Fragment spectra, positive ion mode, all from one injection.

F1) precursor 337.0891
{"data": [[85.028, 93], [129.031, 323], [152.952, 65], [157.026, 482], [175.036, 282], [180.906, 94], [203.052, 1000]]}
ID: Likely formula C14H18O8 ([M+Na]+, ion C14H18NaO8+). Class: Organooxygen compounds. Elutes at 0.5 min.
Fragment ions: 203.052 C6H12NaO6+; 175.036 C8H8NaO3+; 157.026 C8H6NaO2+; 129.031 C7H6NaO+; 85.028 C4H5O2+
Ranked candidates for C14H18O8 [M+Na]+: Mandelic acid O-Glucopyranoside, O=C(O)C(OC1OC(CO)C(O)C(O)C1O)c1ccccc1 0.46; none of these 0.54

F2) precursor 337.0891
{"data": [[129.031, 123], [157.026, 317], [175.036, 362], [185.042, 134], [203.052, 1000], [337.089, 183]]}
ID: Likely formula C14H18O8 ([M+Na]+, ion C14H18NaO8+). Class: Organooxygen compounds. Elutes at 0.5 min.
Fragment ions: 337.089 C14H18NaO8+ precursor; 203.052 C6H12NaO6+; 185.042 C6H10NaO5+; 175.036 C8H8NaO3+; 157.026 C8H6NaO2+; 129.031 C7H6NaO+
Ranked candidates for C14H18O8 [M+Na]+: Mandelic acid O-Glucopyranoside, O=C(O)C(OC1OC(CO)C(O)C(O)C1O)c1ccccc1 0.46; none of these 0.54

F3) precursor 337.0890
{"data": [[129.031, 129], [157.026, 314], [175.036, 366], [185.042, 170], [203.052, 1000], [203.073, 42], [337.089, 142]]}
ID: Likely formula C14H18O8 ([M+Na]+, ion C14H18NaO8+). Class: Organooxygen compounds. Elutes at 0.6 min.
Fragment ions: 337.089 C14H18NaO8+ precursor; 203.052 C6H12NaO6+; 185.042 C6H10NaO5+; 175.036 C8H8NaO3+; 157.026 C8H6NaO2+; 129.031 C7H6NaO+
Ranked candidates for C14H18O8 [M+Na]+: Mandelic acid O-Glucopyranoside, O=C(O)C(OC1OC(CO)C(O)C(O)C1O)c1ccccc1 0.46; none of these 0.54

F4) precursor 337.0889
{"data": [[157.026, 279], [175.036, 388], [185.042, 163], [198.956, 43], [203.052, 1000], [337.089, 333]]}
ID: Likely formula C14H18O8 ([M+Na]+, ion C14H18NaO8+). Class: Organooxygen compounds. Elutes at 0.6 min.
Fragment ions: 337.089 C14H18NaO8+ precursor; 203.052 C6H12NaO6+; 185.042 C6H10NaO5+; 175.036 C8H8NaO3+; 157.026 C8H6NaO2+
Ranked candidates for C14H18O8 [M+Na]+: Mandelic acid O-Glucopyranoside, O=C(O)C(OC1OC(CO)C(O)C(O)C1O)c1ccccc1 0.46; none of these 0.54

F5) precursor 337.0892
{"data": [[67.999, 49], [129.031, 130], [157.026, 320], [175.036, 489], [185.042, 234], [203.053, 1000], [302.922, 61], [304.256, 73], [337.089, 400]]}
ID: Likely formula C14H18O8 ([M+Na]+, ion C14H18NaO8+). Class: Organooxygen compounds. Elutes at 0.6 min.
Fragment ions: 337.089 C14H18NaO8+ precursor; 203.053 C6H12NaO6+; 185.042 C6H10NaO5+; 175.036 C8H8NaO3+; 157.026 C8H6NaO2+; 129.031 C7H6NaO+
Ranked candidates for C14H18O8 [M+Na]+: Mandelic acid O-Glucopyranoside, O=C(O)C(OC1OC(CO)C(O)C(O)C1O)c1ccccc1 0.46; none of these 0.54

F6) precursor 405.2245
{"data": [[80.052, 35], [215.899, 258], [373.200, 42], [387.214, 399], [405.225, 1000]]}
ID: Composition C21H34NaO6+; not identified further. Elutes at 4.8 min.
Fragment ions: 405.225 C21H34NaO6+ precursor; 387.214 C21H32NaO5+ loss of H2O

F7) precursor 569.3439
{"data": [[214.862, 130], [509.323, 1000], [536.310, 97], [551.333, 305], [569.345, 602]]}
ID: Likely formula C32H50O7 ([M+Na]+, ion C32H50NaO7+). Elutes at 5.9 min.
Fragment ions: 569.345 C32H50NaO7+ precursor; 551.333 C32H48NaO6+ loss of H2O; 509.323 C30H46NaO5+ loss of C2H4O2
Ranked candidates for C32H50O7 [M+Na]+: 12beta-acetoxycimigenol, CC(=O)OC1CC23CC24CCC(O)C(C)(C)C4CCC3C2(C)C(O)C34OC(CC(C)C3C12C)C(C(C)(C)O)O4 0.07; Picracin, CC(=O)OC(C)(C)C=CC(=O)C(C)(O)C1C(O)CC2(C)C3CC=C4C(CC(O)C(O)C4(C)C)C3(C)CCC12C 0.04; CC(=O)OC(C)(C)CCC(=O)C(C)(O)C1C(O)CC2(C)C3CC=C4C(CCC(O)C4(C)C)C3(C)C(=O)CC12C (in silico) 0.03; none of these 0.86

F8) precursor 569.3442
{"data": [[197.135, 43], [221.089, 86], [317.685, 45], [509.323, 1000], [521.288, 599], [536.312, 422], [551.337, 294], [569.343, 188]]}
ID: Likely formula C32H50O7 ([M+Na]+, ion C32H50NaO7+). Elutes at 5.9 min.
Fragment ions: 569.343 C32H50NaO7+ precursor; 509.323 C30H46NaO5+ loss of C2H4O2
Ranked candidates for C32H50O7 [M+Na]+: 12beta-acetoxycimigenol, CC(=O)OC1CC23CC24CCC(O)C(C)(C)C4CCC3C2(C)C(O)C34OC(CC(C)C3C12C)C(C(C)(C)O)O4 0.07; Picracin, CC(=O)OC(C)(C)C=CC(=O)C(C)(O)C1C(O)CC2(C)C3CC=C4C(CC(O)C(O)C4(C)C)C3(C)CCC12C 0.04; CC(=O)OC(C)(C)CCC(=O)C(C)(O)C1C(O)CC2(C)C3CC=C4C(CCC(O)C4(C)C)C3(C)C(=O)CC12C (in silico) 0.03; none of these 0.86

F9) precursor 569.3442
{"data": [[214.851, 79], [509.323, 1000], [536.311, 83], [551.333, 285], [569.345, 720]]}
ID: Likely formula C32H50O7 ([M+Na]+, ion C32H50NaO7+). Elutes at 5.9 min.
Fragment ions: 569.345 C32H50NaO7+ precursor; 551.333 C32H48NaO6+ loss of H2O; 509.323 C30H46NaO5+ loss of C2H4O2
Ranked candidates for C32H50O7 [M+Na]+: 12beta-acetoxycimigenol, CC(=O)OC1CC23CC24CCC(O)C(C)(C)C4CCC3C2(C)C(O)C34OC(CC(C)C3C12C)C(C(C)(C)O)O4 0.07; Picracin, CC(=O)OC(C)(C)C=CC(=O)C(C)(O)C1C(O)CC2(C)C3CC=C4C(CC(O)C(O)C4(C)C)C3(C)CCC12C 0.04; CC(=O)OC(C)(C)CCC(=O)C(C)(O)C1C(O)CC2(C)C3CC=C4C(CCC(O)C4(C)C)C3(C)C(=O)CC12C (in silico) 0.03; none of these 0.86

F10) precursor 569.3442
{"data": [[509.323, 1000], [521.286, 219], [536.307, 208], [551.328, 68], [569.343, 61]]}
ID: Likely formula C32H50O7 ([M+Na]+, ion C32H50NaO7+). Elutes at 5.9 min.
Fragment ions: 569.343 C32H50NaO7+ precursor; 509.323 C30H46NaO5+ loss of C2H4O2
Ranked candidates for C32H50O7 [M+Na]+: 12beta-acetoxycimigenol, CC(=O)OC1CC23CC24CCC(O)C(C)(C)C4CCC3C2(C)C(O)C34OC(CC(C)C3C12C)C(C(C)(C)O)O4 0.07; Picracin, CC(=O)OC(C)(C)C=CC(=O)C(C)(O)C1C(O)CC2(C)C3CC=C4C(CC(O)C(O)C4(C)C)C3(C)CCC12C 0.04; CC(=O)OC(C)(C)CCC(=O)C(C)(O)C1C(O)CC2(C)C3CC=C4C(CCC(O)C4(C)C)C3(C)C(=O)CC12C (in silico) 0.03; none of these 0.86

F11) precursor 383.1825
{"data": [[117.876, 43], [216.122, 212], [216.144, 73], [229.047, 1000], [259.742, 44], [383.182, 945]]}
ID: Likely formula C21H28O5 ([M+Na]+, ion C21H28NaO5+). Elutes at 6.3 min.
Fragment ions: 383.182 C21H28NaO5+ precursor; 229.047 C11H10NaO4+
Ranked candidates for C21H28O5 [M+Na]+: COc1c(C)c2c(c(O)c1CC=C(C)CCCC(C)C(C)=O)C(=O)OC2 0.48; COc1c(C)c2c(c(O)c1CC=C(C)CCC=C(C)CCO)C(=O)OC2 0.19; none of these 0.33

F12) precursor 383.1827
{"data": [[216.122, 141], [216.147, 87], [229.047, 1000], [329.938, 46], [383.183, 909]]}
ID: Likely formula C21H28O5 ([M+Na]+, ion C21H28NaO5+). Elutes at 6.4 min.
Fragment ions: 383.183 C21H28NaO5+ precursor; 229.047 C11H10NaO4+
Ranked candidates for C21H28O5 [M+Na]+: COc1c(C)c2c(c(O)c1CC=C(C)CCCC(C)C(C)=O)C(=O)OC2 0.48; COc1c(C)c2c(c(O)c1CC=C(C)CCC=C(C)CCO)C(=O)OC2 0.19; none of these 0.33

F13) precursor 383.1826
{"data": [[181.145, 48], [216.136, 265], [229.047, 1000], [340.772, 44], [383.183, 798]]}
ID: Likely formula C21H28O5 ([M+Na]+, ion C21H28NaO5+). Elutes at 6.4 min.
Fragment ions: 383.183 C21H28NaO5+ precursor; 229.047 C11H10NaO4+
Ranked candidates for C21H28O5 [M+Na]+: COc1c(C)c2c(c(O)c1CC=C(C)CCCC(C)C(C)=O)C(=O)OC2 0.46; COc1c(C)c2c(c(O)c1CC=C(C)CCC=C(C)CCO)C(=O)OC2 0.23; none of these 0.31

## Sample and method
Preparation in this study: LC-accurate mass MS/MS in positive ESI mode with a PFP column; mixtures of compound standards.
Material: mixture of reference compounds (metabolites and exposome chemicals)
Method: positive ESI, PFP column
Run type: standard
Project: 2022 CASMI Contest - Raw Data
Keywords: CASMI Metabolomics
MassIVE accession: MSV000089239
